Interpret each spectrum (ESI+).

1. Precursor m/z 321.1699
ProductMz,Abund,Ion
119.0858,2678,C9H11+
145.1014,3550,
157.1014,2834,C12H13+ (loss of C6H12O5)
159.1169,2644,C12H15+ (loss of C6H10O5)
171.1169,3113,C13H15+ (loss of C5H10O5)
173.0959,2842,C12H13O+ (loss of C6H12O4)
187.1120,2654,C13H15O+ (loss of C5H10O4)
215.1072,2480,C14H15O2+ (loss of C4H10O3)
229.1231,2323,C15H17O2+ (loss of C3H8O3)
243.1383,2556,C16H19O2+ (loss of C2H6O3)
257.1164,2308,
257.1536,5034,C17H21O2+ (loss of CH2O2 + H2O)
275.1285,2474,C16H19O4+ (loss of C2H6O)
275.1644,3896,C17H23O3+ (loss of CH2O2)
285.1486,4121,C18H21O3+ (loss of 2 H2O)
303.1234,2876,
303.1600,6401,C18H23O4+ (loss of H2O)
321.1698,10000,C18H25O5+ (precursor)
-> The ion is C18H25O5+. It comes off at 369 s.

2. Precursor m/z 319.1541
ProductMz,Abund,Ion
135.0441,10000,C8H7O2+ (loss of C10H16O3)
143.0858,1528,C11H11+ (loss of C7H12O5)
145.1009,1752,
157.1014,2234,C12H13+ (loss of C6H10O5)
159.1169,1949,C12H15+ (loss of C6H8O5)
171.1173,1847,C13H15+ (loss of C5H8O5)
185.1328,1671,C14H17+ (loss of C4H6O5)
197.1326,1550,C15H17+ (loss of C3H6O5)
213.1273,3198,C15H17O+ (loss of C3H6O4)
227.1433,1757,C16H19O+ (loss of C2H4O4)
255.1384,2578,C17H19O2+ (loss of CH2O2 + H2O)
255.1743,1853,
259.1333,1515,C16H19O3+ (loss of C2H4O2)
273.1487,2917,C17H21O3+ (loss of CH2O2)
283.1696,3711,
301.1442,3850,C18H21O4+ (loss of H2O)
301.1805,2561,
319.1538,7632,C18H23O5+ (precursor)
-> The ion is C18H23O5+. It comes off at 370 s.
Ranked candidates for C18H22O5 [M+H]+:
8% Laurycolactone A, CC1=CC(=O)C2(C)C1CC(=O)C1(C)C3C(=O)OC(C3C)C(O)C21
5% 3-hydroxy-5,17-dioxo-4,5-secoestra-2,10-diene-3-oic acid, CC12CCC3C(=CC=C(O)C(=O)O)C(=O)CCC3C1CCC2=O
87% none of these

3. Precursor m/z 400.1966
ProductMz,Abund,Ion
107.0858,2470,C8H11+
233.1173,3252,C14H17O3+ (loss of C5H13NO5)
255.1388,2654,C17H19O2+ (loss of C2H11NO6)
259.1335,3165,C16H19O3+ (loss of C3H11NO5)
273.1483,3414,C17H21O3+ (loss of C2H9NO5)
283.1328,2464,C18H19O3+ (loss of CH11NO5)
287.1284,2691,C17H19O4+ (loss of C2H11NO4)
291.1591,2684,C17H23O4+ (loss of C2H7NO4)
301.1443,4548,C18H21O4+ (loss of CH9NO4)
305.1392,2554,C17H21O5+ (loss of C2H9NO3)
319.1537,5693,C18H23O5+ (loss of CH7NO3)
337.1648,4629,C18H25O6+ (loss of CH5NO2)
347.1491,6835,C19H23O6+ (loss of 2 H2O + NH3)
347.1864,3887,
351.1442,2432,C18H23O7+ (loss of CH7NO)
365.1595,10000,C19H25O7+ (loss of H2O + NH3)
365.1969,2626,
383.1700,3614,C19H27O8+ (loss of NH3)
-> Ion C19H30NO8+, likely [M+NH4]+ of C19H26O8; structure open. It comes off at 370 s.

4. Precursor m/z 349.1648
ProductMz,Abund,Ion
105.0701,2175,C8H9+
107.0857,2057,C8H11+
145.1012,2661,
157.1013,2067,C12H13+ (loss of C7H12O6)
171.1167,2791,C13H15+ (loss of C6H10O6)
173.0961,2334,C12H13O+ (loss of C7H12O5)
197.1324,2101,C15H17+ (loss of C4H8O6)
225.1277,2052,C16H17O+ (loss of C3H8O5)
229.1221,2297,C15H17O2+ (loss of C4H8O4)
243.1383,3032,C16H19O2+ (loss of C3H6O4)
257.1540,3086,C17H21O2+ (loss of C2H4O4)
267.1381,2161,C18H19O2+ (loss of CH6O4)
285.1487,4934,C18H21O3+ (loss of CH2O2 + H2O)
303.1592,4890,C18H23O4+ (loss of CH2O2)
313.1439,2881,C19H21O4+ (loss of 2 H2O)
331.1543,6240,C19H23O5+ (loss of H2O)
331.1913,2157,
349.1646,10000,C19H25O6+ (precursor)
-> The ion is C19H25O6+. It comes off at 371 s.

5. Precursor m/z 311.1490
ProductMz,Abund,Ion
95.0856,5264,C7H11+
105.0700,5171,C8H9+
107.0855,5571,C8H11+
119.0855,5713,C9H11+ (loss of C7H12O6)
121.1010,7388,
145.1012,6050,
159.1171,6201,C12H15+ (loss of C4H8O6)
173.0961,5312,C12H13O+ (loss of C4H10O5)
187.1119,6685,C13H15O+ (loss of C3H8O5)
205.1227,5273,C13H17O2+ (loss of C3H6O4)
219.1378,5688,C14H19O2+ (loss of C2H4O4)
229.1224,6733,C15H17O2+ (loss of CH6O4)
233.1174,5312,C14H17O3+ (loss of C2H6O3)
247.1328,8652,C15H19O3+ (loss of CH2O2 + H2O)
275.1282,7378,C16H19O4+ (loss of 2 H2O)
293.1387,10000,C16H21O5+ (loss of H2O)
293.1750,5381,
311.1484,8247,C16H23O6+ (precursor)
-> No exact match. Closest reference: Verrucarol, CC1=CC2OC3CC(O)C(C)(C2(CO)CC1)C31CO1 ([M+H]+ 267.1591), shifted by +43.9898 (+CO2). That gives C16H22O6 ([M+H]+). The link is tentative. It comes off at 371 s.

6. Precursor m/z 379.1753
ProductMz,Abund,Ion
107.0855,2139,C8H11+
109.0650,2129,C7H9O+
119.0857,2274,C9H11+
133.1013,2563,
145.1012,2126,
171.1169,2404,C13H15+
187.1115,2196,C13H15O+ (loss of C7H12O6)
241.1220,2119,C16H17O2+ (loss of C4H10O5)
255.1380,2605,C17H19O2+ (loss of C3H8O5)
269.1540,3027,C18H21O2+ (loss of C2H6O5)
273.1491,2156,C17H21O3+ (loss of C3H6O4)
287.1648,2306,C18H23O3+ (loss of C2H4O4)
297.1486,2622,C19H21O3+ (loss of CH6O4)
315.1593,4875,C19H23O4+ (loss of CH2O2 + H2O)
333.1710,3237,C19H25O5+ (loss of CH2O2)
343.1545,3726,C20H23O5+ (loss of 2 H2O)
361.1656,4912,C20H25O6+ (loss of H2O)
379.1744,10000,C20H27O7+ (precursor)
-> Ion C20H27O7+, likely [M+H]+ of C20H26O7; structure open. It comes off at 371 s.

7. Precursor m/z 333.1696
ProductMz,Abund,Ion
81.0701,7774,C6H9+
83.0857,6189,C6H11+
93.0700,4412,C7H9+
95.0856,10000,C7H11+
97.1012,6502,C7H13+
105.0699,5037,C8H9+
107.0856,4313,C8H11+
109.1013,5695,C8H13+
119.0856,7679,C9H11+
123.1169,3261,C9H15+
133.1011,4010,
147.1168,3432,C11H15+ (loss of C8H10O5)
165.0912,3879,C10H13O2+ (loss of C9H12O3)
189.1640,6062,C14H21+ (loss of C5H4O5)
269.1532,4490,C18H21O2+ (loss of CH2O2 + H2O)
287.1638,5016,C18H23O3+ (loss of CH2O2)
315.1585,9827,C19H23O4+ (loss of H2O)
333.1699,9679,C19H25O5+ (precursor)
-> The ion is C19H25O5+. It comes off at 372 s.

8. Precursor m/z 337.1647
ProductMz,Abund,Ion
107.0858,4131,C8H11+
119.0856,4419,C9H11+
123.0802,3416,C8H11O+
133.1011,3352,
145.1013,5034,
149.0963,3533,C10H13O+ (loss of C8H12O5)
159.1169,3364,C12H15+ (loss of C6H10O6)
171.1170,3567,C13H15+ (loss of C5H10O6)
213.1275,3972,C15H17O+ (loss of C3H8O5)
217.1226,3354,C14H17O2+ (loss of C4H8O4)
231.1383,3989,C15H19O2+ (loss of C3H6O4)
255.1387,3894,C17H19O2+ (loss of CH6O4)
273.1489,6367,C17H21O3+ (loss of CH2O2 + H2O)
291.1591,6089,C17H23O4+ (loss of CH2O2)
301.1437,6294,C18H21O4+ (loss of 2 H2O)
319.1543,8174,C18H23O5+ (loss of H2O)
319.1910,3608,
337.1637,10000,C18H25O6+ (precursor)
-> The ion is C18H25O6+. It comes off at 372 s.

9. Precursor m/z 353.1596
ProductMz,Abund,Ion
107.0856,4521,C8H11+
119.0858,4441,C9H11+
121.1011,4338,
123.0805,5010,C8H11O+
171.1171,4912,C13H15+ (loss of C5H10O7)
229.1227,4941,C15H17O2+ (loss of C3H8O5)
243.1377,5747,C16H19O2+ (loss of C2H6O5)
257.1176,4792,C16H17O3+ (loss of C2H8O4)
271.1335,5308,C17H19O3+ (loss of CH6O4)
271.1688,4338,
275.1282,4695,C16H19O4+ (loss of C2H6O3)
289.1436,7637,C17H21O4+ (loss of CH2O2 + H2O)
307.1544,4917,C17H23O5+ (loss of CH2O2)
317.1385,6089,C18H21O5+ (loss of 2 H2O)
317.1748,6270,
335.1487,9736,C18H23O6+ (loss of H2O)
335.1864,5063,
353.1580,10000,C18H25O7+ (precursor)
-> Ion C18H25O7+, likely [M+H]+ of C18H24O7; structure open. It comes off at 373 s.

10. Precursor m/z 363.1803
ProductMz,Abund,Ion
87.0443,2179,C4H7O2+
107.0854,1876,C8H11+
145.1014,2188,
157.1011,2517,C12H13+
171.1167,2231,C13H15+ (loss of C7H12O6)
173.0958,2095,C12H13O+ (loss of C8H14O5)
197.1324,1985,C15H17+ (loss of C5H10O6)
225.1277,1946,C16H17O+ (loss of C4H10O5)
257.1539,2087,C17H21O2+ (loss of C3H6O4)
271.1685,1929,C18H23O2+ (loss of C2H4O4)
281.1538,2430,C19H21O2+ (loss of CH6O4)
285.1489,1885,C18H21O3+ (loss of C2H6O3)
299.1645,4038,C19H23O3+ (loss of CH2O2 + H2O)
317.1755,3113,C19H25O4+ (loss of CH2O2)
327.1594,3486,C20H23O4+ (loss of 2 H2O)
345.1333,2042,
345.1703,5566,C20H25O5+ (loss of H2O)
363.1797,10000,C20H27O6+ (precursor)
-> Ion C20H27O6+, likely [M+H]+ of C20H26O6; structure open. It comes off at 375 s.

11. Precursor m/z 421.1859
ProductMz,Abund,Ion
95.0491,3220,C6H7O+
105.0701,3130,C8H9+
107.0858,2474,C8H11+
109.0651,2615,C7H9O+
119.0856,2490,C9H11+
121.0649,2113,C8H9O+
121.1013,2239,
123.0803,2196,C8H11O+
171.1169,2124,C13H15+
187.1117,2188,C13H15O+
311.1643,2181,C20H23O3+ (loss of C2H6O5)
339.1595,3135,C21H23O4+ (loss of CH6O4)
357.1707,4785,C21H25O5+ (loss of CH2O2 + H2O)
375.1802,2500,C21H27O6+ (loss of CH2O2)
385.1597,2617,
385.2017,2302,
403.1752,4617,C22H27O7+ (loss of H2O)
421.1869,10000,C22H29O8+ (precursor)
-> The ion is C22H29O8+. It comes off at 375 s.

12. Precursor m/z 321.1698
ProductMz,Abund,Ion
107.0858,2267,C8H11+
119.0856,2668,C9H11+
145.1012,2527,
157.1012,2837,C12H13+ (loss of C6H12O5)
159.1170,2539,C12H15+ (loss of C6H10O5)
171.1170,2859,C13H15+ (loss of C5H10O5)
173.0965,2147,C12H13O+ (loss of C6H12O4)
175.1117,2389,C12H15O+ (loss of C6H10O4)
215.1429,2690,C15H19O+ (loss of C3H6O4)
229.1229,2427,C15H17O2+ (loss of C3H8O3)
243.1388,2312,C16H19O2+ (loss of C2H6O3)
257.1538,4832,C17H21O2+ (loss of CH2O2 + H2O)
275.1307,2174,
275.1633,3093,
285.1487,3491,C18H21O3+ (loss of 2 H2O)
303.1234,2529,
303.1593,6001,C18H23O4+ (loss of H2O)
321.1696,10000,C18H25O5+ (precursor)
-> Ion C18H25O5+, likely [M+H]+ of C18H24O5; structure open. It comes off at 376 s.

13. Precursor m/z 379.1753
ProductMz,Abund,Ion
107.0855,2242,C8H11+
109.0649,2913,C7H9O+
119.0855,2292,C9H11+
133.1013,2505,
145.1011,2610,
157.1016,2289,C12H13+
171.1167,2688,C13H15+
173.0958,2269,C12H13O+
227.1069,2246,C15H15O2+ (loss of C5H12O5)
227.1428,2510,C16H19O+ (loss of C4H8O6)
255.1380,2856,C17H19O2+ (loss of C3H8O5)
269.1529,2563,C18H21O2+ (loss of C2H6O5)
297.1487,3730,C19H21O3+ (loss of CH6O4)
315.1592,5151,C19H23O4+ (loss of CH2O2 + H2O)
333.1698,3638,C19H25O5+ (loss of CH2O2)
343.1541,4229,C20H23O5+ (loss of 2 H2O)
361.1648,4592,C20H25O6+ (loss of H2O)
379.1741,10000,C20H27O7+ (precursor)
-> Ion C20H27O7+, likely [M+H]+ of C20H26O7; structure open. It comes off at 377 s.

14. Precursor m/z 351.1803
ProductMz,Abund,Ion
107.0854,3223,C8H11+
119.0857,3027,C9H11+
135.0804,3164,C9H11O+
145.1013,3064,
159.1170,3054,C12H15+ (loss of C7H12O6)
161.0962,2793,C11H13O+ (loss of C8H14O5)
171.1166,2810,C13H15+ (loss of C6H12O6)
213.1277,2690,C15H17O+ (loss of C4H10O5)
259.1331,2639,C16H19O3+ (loss of C3H8O3)
269.1538,3730,C18H21O2+ (loss of CH6O4)
287.1280,2932,C17H19O4+ (loss of C2H8O2)
287.1640,5371,C18H23O3+ (loss of CH2O2 + H2O)
305.1388,3611,C17H21O5+ (loss of C2H6O)
305.1753,3008,C18H25O4+ (loss of CH2O2)
315.1595,4907,C19H23O4+ (loss of 2 H2O)
333.1333,3433,
333.1704,5327,C19H25O5+ (loss of H2O)
351.1794,10000,C19H27O6+ (precursor)
-> Ion C19H27O6+, likely [M+H]+ of C19H26O6; structure open. It comes off at 377 s.

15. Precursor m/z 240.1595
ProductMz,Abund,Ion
84.0810,165,C5H10N+ (loss of C8H12O3)
95.0856,211,C7H11+ (loss of C6H11NO3)
98.0964,385,C6H12N+ (loss of C7H10O3)
100.0757,233,C5H10NO+ (loss of C8H12O2)
124.1121,549,C8H14N+ (loss of C5H8O3)
152.1436,197,C10H18N+ (loss of C3H4O3)
176.1434,414,C12H18N+ (loss of CH2O2 + H2O)
178.1589,255,C12H20N+ (loss of CH2O3)
190.0863,138,
194.1540,1598,C12H20NO+ (loss of CH2O2)
196.1696,804,C12H22NO+ (loss of CO2)
204.1382,311,C13H18NO+ (loss of 2 H2O)
205.1226,189,C13H17O2+ (loss of H2O + NH3)
212.1647,753,C12H22NO2+ (loss of CO)
222.1173,120,
222.1491,2095,C13H20NO2+ (loss of H2O)
223.1334,129,C13H19O3+ (loss of NH3)
240.1596,10000,C13H22NO3+ (precursor)
-> The ion is C13H22NO3+. It comes off at 377 s.

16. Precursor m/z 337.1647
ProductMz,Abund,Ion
107.0857,3538,C8H11+
119.0856,3716,C9H11+
133.1013,3328,
145.1013,3218,
159.1173,3298,C12H15+ (loss of C6H10O6)
171.1169,3713,C13H15+ (loss of C5H10O6)
227.1435,3362,C16H19O+ (loss of C2H6O5)
231.1379,4172,C15H19O2+ (loss of C3H6O4)
245.1542,3992,C16H21O2+ (loss of C2H4O4)
255.1377,4844,C17H19O2+ (loss of CH6O4)
259.1332,4150,C16H19O3+ (loss of C2H6O3)
273.1488,8267,C17H21O3+ (loss of CH2O2 + H2O)
291.1595,4663,C17H23O4+ (loss of CH2O2)
301.1436,6499,C18H21O4+ (loss of 2 H2O)
301.1798,4150,
319.1542,8511,C18H23O5+ (loss of H2O)
319.1906,4490,
337.1642,10000,C18H25O6+ (precursor)
-> The ion is C18H25O6+. It comes off at 378 s.

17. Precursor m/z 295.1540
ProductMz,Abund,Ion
107.0855,3560,C8H11+ (loss of C8H12O5)
109.0648,3621,C7H9O+ (loss of C9H14O4)
119.0857,4009,C9H11+ (loss of C7H12O5)
121.1013,3542,
133.1010,3525,
145.1014,2896,
157.1014,2859,C12H13+ (loss of C4H10O5)
161.0962,2839,C11H13O+ (loss of C5H10O4)
171.1168,3022,C13H15+ (loss of C3H8O5)
175.1118,3308,C12H15O+ (loss of C4H8O4)
203.1063,2903,C13H15O2+ (loss of C3H8O3)
217.1224,5171,C14H17O2+ (loss of C2H6O3)
231.1381,6514,C15H19O2+ (loss of CH2O2 + H2O)
235.1321,3264,
249.1484,3804,C15H21O3+ (loss of CH2O2)
259.1336,4480,C16H19O3+ (loss of 2 H2O)
277.1436,5908,C16H21O4+ (loss of H2O)
295.1532,10000,C16H23O5+ (precursor)
-> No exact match. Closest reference: 8-hydroxy-11-(hydroxymethyl)-1,5,11-trimethyltricyclo[6.2.1.02,6]undec-2-en-9-one, CC1CC=C2C1CC1(O)C(=O)CC2(C)C1(C)CO ([M+H]+ 251.1642), shifted by +43.9898 (+CO2). Likely C16H22O5, observed as [M+H]+. The scaffold is a hypothesis. It comes off at 379 s.

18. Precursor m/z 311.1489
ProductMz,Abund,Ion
83.0493,1605,C5H7O+
95.0854,1497,C7H11+
97.0649,1460,C6H9O+
107.0856,1675,C8H11+
109.1013,1749,C8H13+
121.0649,1390,C8H9O+ (loss of C8H14O5)
123.0804,1324,C8H11O+ (loss of C8H12O5)
159.1168,1366,C12H15+ (loss of C4H8O6)
173.0963,1530,C12H13O+ (loss of C4H10O5)
187.1119,2629,C13H15O+ (loss of C3H8O5)
191.1067,1853,C12H15O2+ (loss of C4H8O4)
205.1223,4924,C13H17O2+ (loss of C3H6O4)
215.1069,2566,C14H15O2+ (loss of C2H8O4)
233.1173,8413,C14H17O3+ (loss of C2H6O3)
247.1328,2598,C15H19O3+ (loss of CH2O2 + H2O)
265.1434,10000,C15H21O4+ (loss of CH2O2)
293.1394,1906,C16H21O5+ (loss of H2O)
311.1499,3787,C16H23O6+ (precursor)
-> Ion C16H23O6+, likely [M+H]+ of C16H22O6; structure open. It comes off at 381 s.

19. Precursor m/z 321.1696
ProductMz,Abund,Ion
119.0854,2783,C9H11+
121.1012,2384,
133.1012,3149,
145.1012,3130,
159.1172,2942,C12H15+ (loss of C6H10O5)
161.0959,2637,C11H13O+ (loss of C7H12O4)
171.1169,3264,C13H15+ (loss of C5H10O5)
173.1324,2435,C13H17+ (loss of C5H8O5)
183.1171,2495,C14H15+ (loss of C4H10O5)
201.1277,3159,C14H17O+ (loss of C4H8O4)
215.1429,2510,C15H19O+ (loss of C3H6O4)
243.1384,3494,C16H19O2+ (loss of C2H6O3)
257.1536,5244,C17H21O2+ (loss of CH2O2 + H2O)
275.1282,2925,C16H19O4+ (loss of C2H6O)
275.1641,5117,C17H23O3+ (loss of CH2O2)
285.1484,4883,C18H21O3+ (loss of 2 H2O)
303.1592,6626,C18H23O4+ (loss of H2O)
321.1692,10000,C18H25O5+ (precursor)
-> Ion C18H25O5+, likely [M+H]+ of C18H24O5; structure open. It comes off at 382 s.

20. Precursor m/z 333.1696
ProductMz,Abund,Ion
81.0702,1833,C6H9+
107.0856,1882,C8H11+
143.0850,1842,C11H11+ (loss of C8H14O5)
145.1013,1829,
147.0805,1852,C10H11O+ (loss of C9H14O4)
157.1011,1990,C12H13+ (loss of C7H12O5)
159.1168,2051,C12H15+ (loss of C7H10O5)
161.0960,1851,C11H13O+ (loss of C8H12O4)
171.1169,2072,C13H15+ (loss of C6H10O5)
183.1161,2030,C14H15+ (loss of C5H10O5)
241.1227,1832,C16H17O2+ (loss of C3H8O3)
255.1380,1984,C17H19O2+ (loss of C2H6O3)
269.1538,2900,C18H21O2+ (loss of CH2O2 + H2O)
273.1493,2124,C17H21O3+ (loss of C2H4O2)
287.1641,3140,C18H23O3+ (loss of CH2O2)
297.1488,2382,C19H21O3+ (loss of 2 H2O)
315.1591,5854,C19H23O4+ (loss of H2O)
333.1695,10000,C19H25O5+ (precursor)
-> The ion is C19H25O5+. It comes off at 382 s.

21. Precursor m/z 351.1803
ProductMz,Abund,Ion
93.0701,3262,C7H9+
107.0855,3506,C8H11+
145.1010,3877,
157.1013,3569,C12H13+ (loss of C7H14O6)
159.1166,3201,C12H15+ (loss of C7H12O6)
171.1168,3271,C13H15+ (loss of C6H12O6)
245.1534,3247,C16H21O2+ (loss of C3H6O4)
259.1338,3142,C16H19O3+ (loss of C3H8O3)
269.1538,4138,C18H21O2+ (loss of CH6O4)
273.1484,3328,C17H21O3+ (loss of C2H6O3)
287.1281,3198,C17H19O4+ (loss of C2H8O2)
287.1642,5879,C18H23O3+ (loss of CH2O2 + H2O)
305.1384,3496,C17H21O5+ (loss of C2H6O)
305.1753,3738,C18H25O4+ (loss of CH2O2)
315.1594,4924,C19H23O4+ (loss of 2 H2O)
333.1329,3840,
333.1699,7524,C19H25O5+ (loss of H2O)
351.1795,10000,C19H27O6+ (precursor)
-> Ion C19H27O6+, likely [M+H]+ of C19H26O6; structure open. It comes off at 383 s.

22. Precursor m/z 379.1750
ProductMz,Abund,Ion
95.0493,1677,C6H7O+
95.0856,1853,C7H11+
107.0858,1650,C8H11+
109.0650,1746,C7H9O+
119.0852,1667,C9H11+
133.1011,1989,
145.1011,1720,
157.1015,1766,C12H13+
255.1383,2072,C17H19O2+ (loss of C3H8O5)
269.1537,2341,C18H21O2+ (loss of C2H6O5)
273.1487,2244,C17H21O3+ (loss of C3H6O4)
287.1644,2075,C18H23O3+ (loss of C2H4O4)
297.1488,2465,C19H21O3+ (loss of CH6O4)
315.1592,4546,C19H23O4+ (loss of CH2O2 + H2O)
333.1700,2739,C19H25O5+ (loss of CH2O2)
343.1542,2922,C20H23O5+ (loss of 2 H2O)
361.1646,4607,C20H25O6+ (loss of H2O)
379.1738,10000,C20H27O7+ (precursor)
-> The ion is C20H27O7+. It comes off at 383 s.

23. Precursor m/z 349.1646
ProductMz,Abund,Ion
105.0700,2007,C8H9+
107.0855,2018,C8H11+
133.1009,2167,
145.1012,2357,
171.1172,2034,C13H15+ (loss of C6H10O6)
175.1115,1968,C12H15O+ (loss of C7H10O5)
183.1165,1967,C14H15+ (loss of C5H10O6)
197.1323,2164,C15H17+ (loss of C4H8O6)
243.1387,2629,C16H19O2+ (loss of C3H6O4)
257.1539,2661,C17H21O2+ (loss of C2H4O4)
285.1487,4976,C18H21O3+ (loss of CH2O2 + H2O)
285.1848,2417,
303.1594,3857,C18H23O4+ (loss of CH2O2)
313.1437,2754,C19H21O4+ (loss of 2 H2O)
313.1802,2220,
331.1543,5107,C19H23O5+ (loss of H2O)
331.1909,3630,
349.1639,10000,C19H25O6+ (precursor)
-> Ion C19H25O6+, likely [M+H]+ of C19H24O6; structure open. It comes off at 383 s.

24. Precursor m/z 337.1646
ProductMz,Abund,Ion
107.0855,2107,C8H11+
119.0856,2180,C9H11+
133.1014,2251,
145.1012,2498,
159.1173,2223,C12H15+ (loss of C6H10O6)
175.0753,2012,C11H11O2+ (loss of C7H14O4)
213.1278,2493,C15H17O+ (loss of C3H8O5)
217.1227,2124,C14H17O2+ (loss of C4H8O4)
231.1377,2678,C15H19O2+ (loss of C3H6O4)
245.1536,2827,C16H21O2+ (loss of C2H4O4)
255.1381,2366,C17H19O2+ (loss of CH6O4)
259.1327,2659,C16H19O3+ (loss of C2H6O3)
273.1488,4792,C17H21O3+ (loss of CH2O2 + H2O)
291.1591,2646,C17H23O4+ (loss of CH2O2)
301.1436,3220,C18H21O4+ (loss of 2 H2O)
319.1541,5400,C18H23O5+ (loss of H2O)
319.1904,2260,
337.1635,10000,C18H25O6+ (precursor)
-> The ion is C18H25O6+. It comes off at 384 s.

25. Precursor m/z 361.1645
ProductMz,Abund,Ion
95.0489,1106,C6H7O+
107.0854,1248,C8H11+
119.0855,1248,C9H11+
135.0803,1113,C9H11O+
145.1010,1357,
157.1015,1311,C12H13+
161.0960,1138,C11H13O+
171.1162,1183,C13H15+ (loss of C7H10O6)
183.1169,1127,C14H15+ (loss of C6H10O6)
255.1379,1382,C17H19O2+ (loss of C3H6O4)
269.1538,1696,C18H21O2+ (loss of C2H4O4)
297.1490,2073,C19H21O3+ (loss of CH2O2 + H2O)
301.1448,1222,C18H21O4+ (loss of C2H4O2)
315.1591,2266,C19H23O4+ (loss of CH2O2)
325.1438,1242,C20H21O4+ (loss of 2 H2O)
343.1531,2617,C20H23O5+ (loss of H2O)
343.1872,1659,
361.1636,10000,C20H25O6+ (precursor)
-> The ion is C20H25O6+. It comes off at 386 s.

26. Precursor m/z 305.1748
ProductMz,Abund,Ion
107.0857,2659,C8H11+ (loss of C10H14O4)
109.0649,2432,C7H9O+ (loss of C11H16O3)
119.0856,2926,C9H11+ (loss of C9H14O4)
157.1011,3132,C12H13+ (loss of C6H12O4)
159.1171,3000,C12H15+ (loss of C6H10O4)
171.1170,3665,C13H15+ (loss of C5H10O4)
185.1323,2540,C14H17+ (loss of C4H8O4)
199.1119,3385,C14H15O+ (loss of C4H10O3)
227.1438,2411,C16H19O+ (loss of C2H6O3)
241.1232,2484,C16H17O2+ (loss of C2H8O2)
241.1591,2438,C17H21O+ (loss of CH2O2 + H2O)
243.1379,3087,C16H19O2+ (loss of C2H6O2)
259.1328,2795,C16H19O3+ (loss of C2H6O)
259.1695,3672,C17H23O2+ (loss of CH2O2)
269.1539,3845,C18H21O2+ (loss of 2 H2O)
287.1287,4098,
287.1645,6378,C18H23O3+ (loss of H2O)
305.1748,10000,C18H25O4+ (precursor)
-> The ion is C18H25O4+. It comes off at 386 s.

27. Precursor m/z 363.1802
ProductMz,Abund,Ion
107.0857,1631,C8H11+
119.0853,1555,C9H11+
157.1010,1648,C12H13+
171.1172,1636,C13H15+ (loss of C7H12O6)
215.1074,1525,C14H15O2+ (loss of C6H12O4)
243.1380,1547,C16H19O2+ (loss of C4H8O4)
257.1533,1761,C17H21O2+ (loss of C3H6O4)
271.1698,1960,C18H23O2+ (loss of C2H4O4)
281.1533,1736,C19H21O2+ (loss of CH6O4)
285.1489,1659,C18H21O3+ (loss of C2H6O3)
299.1284,1826,C18H19O4+ (loss of C2H8O2)
299.1642,3362,C19H23O3+ (loss of CH2O2 + H2O)
317.1384,1528,C18H21O5+ (loss of C2H6O)
317.1756,2367,C19H25O4+ (loss of CH2O2)
327.1597,2847,C20H23O4+ (loss of 2 H2O)
345.1329,1880,
345.1705,4736,C20H25O5+ (loss of H2O)
363.1794,10000,C20H27O6+ (precursor)
-> Ion C20H27O6+, likely [M+H]+ of C20H26O6; structure open. It comes off at 387 s.

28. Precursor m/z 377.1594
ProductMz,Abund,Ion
107.0855,1908,C8H11+
109.0648,2220,C7H9O+
133.1012,2064,
135.0800,1866,C9H11O+
157.1017,1926,C12H13+
161.0963,1870,C11H13O+
225.1280,1899,C16H17O+ (loss of C4H8O6)
239.1437,1846,C17H19O+ (loss of C3H6O6)
267.1385,1898,C18H19O2+ (loss of C2H6O5)
271.1331,1783,C17H19O3+ (loss of C3H6O4)
285.1487,2742,C18H21O3+ (loss of C2H4O4)
313.1435,3059,C19H21O4+ (loss of CH2O2 + H2O)
313.1801,2603,
331.1541,5503,C19H23O5+ (loss of CH2O2)
341.1749,2144,
359.1487,5166,C20H23O6+ (loss of H2O)
359.1870,3457,
377.1577,10000,C20H25O7+ (precursor)
-> The ion is C20H25O7+. It comes off at 387 s.

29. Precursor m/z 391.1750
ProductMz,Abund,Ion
97.0649,348,
107.0856,373,
109.0647,335,
113.0235,354,
119.0856,344,
145.1020,355,
149.0235,10000,C8H5O3+
157.1010,425,C12H13+
167.0342,904,C8H7O4+
171.1167,356,
267.1389,341,
327.1595,541,C20H23O4+ (loss of CH2O2 + H2O)
345.1696,439,C20H25O5+ (loss of CH2O2)
355.1541,451,C21H23O5+ (loss of 2 H2O)
355.1917,364,
373.1598,693,
373.2049,552,
391.1738,2157,C21H27O7+ (precursor)
-> Ion C21H27O7+, likely [M+H]+ of C21H26O7; structure open. It comes off at 389 s.

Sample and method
Source given for the study: environmental samples
MS platform: Q Exactive
Material: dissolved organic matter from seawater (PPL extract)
Extract: solid phase extraction (PPL), methanol
Method: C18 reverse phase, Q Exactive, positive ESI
Project: Lab ETNP 2017 and 2018
